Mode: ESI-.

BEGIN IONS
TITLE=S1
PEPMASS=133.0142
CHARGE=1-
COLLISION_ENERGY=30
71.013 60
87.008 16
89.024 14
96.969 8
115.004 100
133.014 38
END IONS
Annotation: [M-H]-, C4H6O5, O=C(O)CC(O)C(=O)O, Malic acid [level 2]. Class: Organic acids and derivatives > Hydroxy acids and derivatives. RT 158 s.
Peaks: 133.014 C4H5O5- precursor; 115.004 C4H3O4-; 89.024 C3H5O3-; 87.008 C3H3O3-; 71.013 C3H3O2-

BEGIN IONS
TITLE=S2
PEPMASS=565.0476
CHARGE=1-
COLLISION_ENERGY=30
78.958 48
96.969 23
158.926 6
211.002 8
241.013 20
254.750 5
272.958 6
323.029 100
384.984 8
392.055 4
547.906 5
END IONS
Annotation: C15H24N2O17P2, seen as [M-H]-. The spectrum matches Uridine diphosphate glucose, O=c1nc(O)ccn1C1OC(COP(=O)(O)OP(=O)(O)OC2OC(CO)C(O)C(O)C2O)C(O)C1O (MSI level 2). A positional isomer or stereoisomer could give the same spectrum. Belongs to Nucleosides, nucleotides, and analogues / Pyrimidine nucleotides. RT 164 s.
Peaks: 384.984 C9H11N2O11P2-; 323.029 C9H12N2O9P-; 211.002 C5H8O7P-; 96.969 H2O4P-; 78.958 O3P-

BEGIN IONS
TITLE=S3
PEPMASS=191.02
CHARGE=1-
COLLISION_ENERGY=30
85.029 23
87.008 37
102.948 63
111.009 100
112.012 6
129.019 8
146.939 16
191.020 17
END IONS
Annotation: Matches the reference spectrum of Citric acid. Formula C6H8O7, ion [M-H]-, structure O=C(O)CC(O)(CC(=O)O)C(=O)O. Belongs to Organic acids and derivatives > Carboxylic acids and derivatives. RT 168 s.
Peaks: 191.020 C6H7O7- precursor; 129.019 C5H5O4-; 111.009 C5H3O3-; 87.008 C3H3O3-; 85.029 C4H5O2-

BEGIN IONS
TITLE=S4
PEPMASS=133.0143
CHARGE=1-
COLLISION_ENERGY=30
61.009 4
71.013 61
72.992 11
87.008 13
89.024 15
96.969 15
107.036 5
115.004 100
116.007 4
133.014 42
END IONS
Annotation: Malic acid, C4H6O5, [M-H]-, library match (level 2). SMILES O=C(O)CC(O)C(=O)O. (Organic acids and derivatives / Hydroxy acids and derivatives). RT 169 s.
Peaks: 133.014 C4H5O5- precursor; 115.004 C4H3O4-; 89.024 C3H5O3-; 87.008 C3H3O3-; 72.992 C2HO3-; 71.013 C3H3O2-

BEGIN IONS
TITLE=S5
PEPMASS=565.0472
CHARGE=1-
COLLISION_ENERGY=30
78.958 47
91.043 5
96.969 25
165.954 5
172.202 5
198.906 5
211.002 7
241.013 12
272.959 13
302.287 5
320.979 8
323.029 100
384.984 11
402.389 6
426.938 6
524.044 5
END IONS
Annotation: Uridine diphosphate glucose, C15H24N2O17P2, [M-H]-, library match (level 2). SMILES O=c1nc(O)ccn1C1OC(COP(=O)(O)OP(=O)(O)OC2OC(CO)C(O)C(O)C2O)C(O)C1O Stereochemistry is not determined. Class: Nucleosides, nucleotides, and analogues > Pyrimidine nucleotides. RT 176 s.
Peaks: 384.984 C9H11N2O11P2-; 211.002 C5H8O7P-; 96.969 H2O4P-; 78.958 O3P-

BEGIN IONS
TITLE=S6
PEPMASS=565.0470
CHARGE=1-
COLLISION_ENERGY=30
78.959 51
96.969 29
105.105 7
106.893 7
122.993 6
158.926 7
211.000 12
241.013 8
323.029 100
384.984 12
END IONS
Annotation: [M-H]- of Uridine diphosphate glucose (C15H24N2O17P2); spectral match. O=c1nc(O)ccn1C1OC(COP(=O)(O)OP(=O)(O)OC2OC(CO)C(O)C(O)C2O)C(O)C1O A positional isomer or stereoisomer could give the same spectrum. Compound class: Nucleosides, nucleotides, and analogues > Pyrimidine nucleotides. RT 193 s.
Peaks: 384.984 C9H11N2O11P2-; 211.000 C5H8O7P-; 96.969 H2O4P-; 78.959 O3P-

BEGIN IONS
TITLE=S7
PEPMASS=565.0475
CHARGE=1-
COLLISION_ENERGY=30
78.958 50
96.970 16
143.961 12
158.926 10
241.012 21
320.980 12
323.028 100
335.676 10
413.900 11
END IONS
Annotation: Level 3: C15H24N2O17P2 | [M-H]- | Uridine diphosphate glucose or isomer | O=c1nc(O)ccn1C1OC(COP(=O)(O)OP(=O)(O)OC2OC(CO)C(O)C(O)C2O)C(O)C1O. (Nucleosides, nucleotides, and analogues / Pyrimidine nucleotides). RT 232 s.
Peaks: 323.028 C9H12N2O9P-; 241.012 C6H10O8P-; 96.970 H2O4P-; 78.958 O3P-

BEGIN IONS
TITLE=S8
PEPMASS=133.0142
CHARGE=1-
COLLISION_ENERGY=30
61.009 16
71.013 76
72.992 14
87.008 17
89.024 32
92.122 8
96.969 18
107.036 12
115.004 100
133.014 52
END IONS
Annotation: [M-H]-, C4H6O5, O=C(O)CC(O)C(=O)O, Malic acid [level 2]. Class: Organic acids and derivatives / Hydroxy acids and derivatives. RT 268 s.
Peaks: 133.014 C4H5O5- precursor; 115.004 C4H3O4-; 89.024 C3H5O3-; 87.008 C3H3O3-; 72.992 C2HO3-; 71.013 C3H3O2-

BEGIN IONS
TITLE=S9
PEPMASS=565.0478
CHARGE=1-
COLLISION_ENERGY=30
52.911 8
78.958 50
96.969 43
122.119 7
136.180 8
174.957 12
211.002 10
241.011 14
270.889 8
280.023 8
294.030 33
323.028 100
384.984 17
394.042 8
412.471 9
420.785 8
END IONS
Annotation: Level 3: C15H24N2O17P2 | [M-H]- | Uridine diphosphate glucose or isomer | O=c1nc(O)ccn1C1OC(COP(=O)(O)OP(=O)(O)OC2OC(CO)C(O)C(O)C2O)C(O)C1O. Class: Nucleosides, nucleotides, and analogues / Pyrimidine nucleotides. RT 380 s.
Peaks: 384.984 C9H11N2O11P2-; 323.028 C9H12N2O9P-; 280.023 C8H11NO8P-; 211.002 C5H8O7P-; 96.969 H2O4P-; 78.958 O3P-

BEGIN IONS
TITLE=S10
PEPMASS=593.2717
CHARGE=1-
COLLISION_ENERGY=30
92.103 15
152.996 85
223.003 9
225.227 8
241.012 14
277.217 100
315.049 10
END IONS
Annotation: lysophosphatidylinositol; LPI 18:3; C27H47O12P; [M-H]-. Double-bond position and branching are not determined. RT 726 s.
Peaks: 315.049 C16H11O7-; 277.217 C18H29O2-; 241.012 C6H10O8P-; 152.996 C3H6O5P-

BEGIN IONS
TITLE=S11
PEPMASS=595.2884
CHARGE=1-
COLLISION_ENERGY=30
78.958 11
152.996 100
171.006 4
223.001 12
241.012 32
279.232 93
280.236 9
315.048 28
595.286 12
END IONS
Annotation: [M-H]- of LPI 18:2, C27H49O12P (rule-based lipid annotation). The chain is known only by its carbons and double bonds. RT 748 s.
Peaks: 595.286 C27H48O12P- precursor; 315.048 C9H16O10P-; 279.232 C18H31O2-; 241.012 C6H10O8P-; 223.001 C6H8O7P-; 171.006 C3H8O6P-; 152.996 C3H6O5P-; 78.958 O3P-

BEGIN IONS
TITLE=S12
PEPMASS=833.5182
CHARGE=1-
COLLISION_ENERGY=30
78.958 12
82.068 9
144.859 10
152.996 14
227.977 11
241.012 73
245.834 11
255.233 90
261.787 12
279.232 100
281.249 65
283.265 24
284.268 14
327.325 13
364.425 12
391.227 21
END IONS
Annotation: phosphatidylinositol; PI 16:0_18:2; C43H79O13P; [M-H]-. RT 763 s.
Peaks: 391.227 C26H31O3-; 279.232 C18H31O2-; 255.233 C16H31O2-; 241.012 C6H10O8P-; 152.996 C3H6O5P-; 78.958 O3P-

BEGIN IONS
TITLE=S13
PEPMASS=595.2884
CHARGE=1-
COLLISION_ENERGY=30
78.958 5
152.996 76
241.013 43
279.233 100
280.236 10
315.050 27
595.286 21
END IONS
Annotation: Level 3: LPI 18:2 | C27H49O12P | [M-H]-. RT 769 s.
Peaks: 595.286 C27H48O12P- precursor; 315.050 C16H11O7-; 279.233 C18H31O2-; 152.996 C3H6O5P-; 78.958 O3P-

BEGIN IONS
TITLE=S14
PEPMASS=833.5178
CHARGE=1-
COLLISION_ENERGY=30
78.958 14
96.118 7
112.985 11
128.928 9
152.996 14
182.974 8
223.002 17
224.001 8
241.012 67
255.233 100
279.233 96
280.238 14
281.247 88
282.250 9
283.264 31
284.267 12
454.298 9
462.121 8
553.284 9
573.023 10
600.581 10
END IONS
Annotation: PI 16:0_18:2, C43H79O13P, [M-H]-; phosphatidylinositol by its class-specific fragments. Double-bond positions are not determined. RT 774 s.
Peaks: 283.264 C18H35O2-; 279.233 C18H31O2-; 255.233 C16H31O2-; 241.012 C6H10O8P-; 152.996 C3H6O5P-; 78.958 O3P-

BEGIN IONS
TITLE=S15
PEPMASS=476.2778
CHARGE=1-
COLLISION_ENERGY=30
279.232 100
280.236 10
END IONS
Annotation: Lipid: LPE 18:2 (C23H44NO7P, [M-H]-). The chain is known only by its carbons and double bonds. RT 779 s.
Peaks: 279.232 C18H31O2-

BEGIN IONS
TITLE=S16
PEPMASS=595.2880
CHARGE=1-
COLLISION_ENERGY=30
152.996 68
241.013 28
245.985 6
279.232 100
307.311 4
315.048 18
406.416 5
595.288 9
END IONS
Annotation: LPI 18:2, C27H49O12P, [M-H]- (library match). The chain is known only by its carbons and double bonds. Compound class: lysophosphatidylinositol. RT 780 s.
Peaks: 595.288 C27H48O12P- precursor; 315.048 C9H16O10P-; 279.232 C18H31O2-; 152.996 C3H6O5P-

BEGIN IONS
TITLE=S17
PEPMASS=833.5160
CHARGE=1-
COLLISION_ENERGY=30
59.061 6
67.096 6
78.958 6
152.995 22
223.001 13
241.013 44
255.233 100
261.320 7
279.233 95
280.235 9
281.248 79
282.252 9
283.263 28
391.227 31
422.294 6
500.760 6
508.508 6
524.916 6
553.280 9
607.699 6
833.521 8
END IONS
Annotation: Level 3: C43H79O13P | [M-H]- | PI 16:0_18:2 or isomer. Chain lengths come from the fragments; sn-positions and double-bond positions are open. (phosphatidylinositol). RT 786 s.
Peaks: 833.521 C43H78O13P- precursor; 391.227 C26H31O3-; 281.248 C18H33O2-; 279.233 C18H31O2-; 255.233 C16H31O2-; 223.001 C6H8O7P-; 152.995 C3H6O5P-; 78.958 O3P-

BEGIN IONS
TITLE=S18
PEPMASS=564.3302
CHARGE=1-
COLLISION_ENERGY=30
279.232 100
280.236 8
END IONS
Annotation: [M+HCOO]- of LPC 18:2, C26H50NO7P; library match, given at the level the spectrum supports. The chain is known only by its carbons and double bonds. (lysophosphatidylcholine). RT 792 s.
Peaks: 279.232 C18H31O2-

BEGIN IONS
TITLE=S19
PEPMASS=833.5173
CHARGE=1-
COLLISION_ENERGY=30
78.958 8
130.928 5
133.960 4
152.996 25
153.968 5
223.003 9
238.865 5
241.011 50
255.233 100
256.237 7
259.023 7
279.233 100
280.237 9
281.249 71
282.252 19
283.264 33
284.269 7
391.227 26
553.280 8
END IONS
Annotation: PI 16:0_18:2, C43H79O13P, [M-H]-; phosphatidylinositol by its class-specific fragments. Double-bond positions are not determined. RT 797 s.
Peaks: 391.227 C26H31O3-; 283.264 C18H35O2-; 281.249 C18H33O2-; 279.233 C18H31O2-; 255.233 C16H31O2-; 241.011 C6H10O8P-; 152.996 C3H6O5P-; 78.958 O3P-

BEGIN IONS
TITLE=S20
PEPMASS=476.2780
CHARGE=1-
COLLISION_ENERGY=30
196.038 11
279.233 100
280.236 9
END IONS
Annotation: Level 3: LPE 18:2 | C23H44NO7P | [M-H]-. RT 801 s.
Peaks: 279.233 C18H31O2-; 196.038 C5H11NO5P-

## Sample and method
Organism or sample type: Zea mays
MS platform: Thermo Q Exactive Orbitrap
Study design: Maize plants were grown under different temperature regimes (normal, hot day, hot day and hot night). Developing kernels were sampled at several days after pollination.
Sample: method: negative mode; treatment: control temperature (normal day / normal night); material: Maize kernel; time: 16 days after pollination; chromatography: Reversed phase; ACE Excel 2 C18-PFP (100 x 2.1mm, 2um)
Project: 2014 Biotron Experiment Metabolites
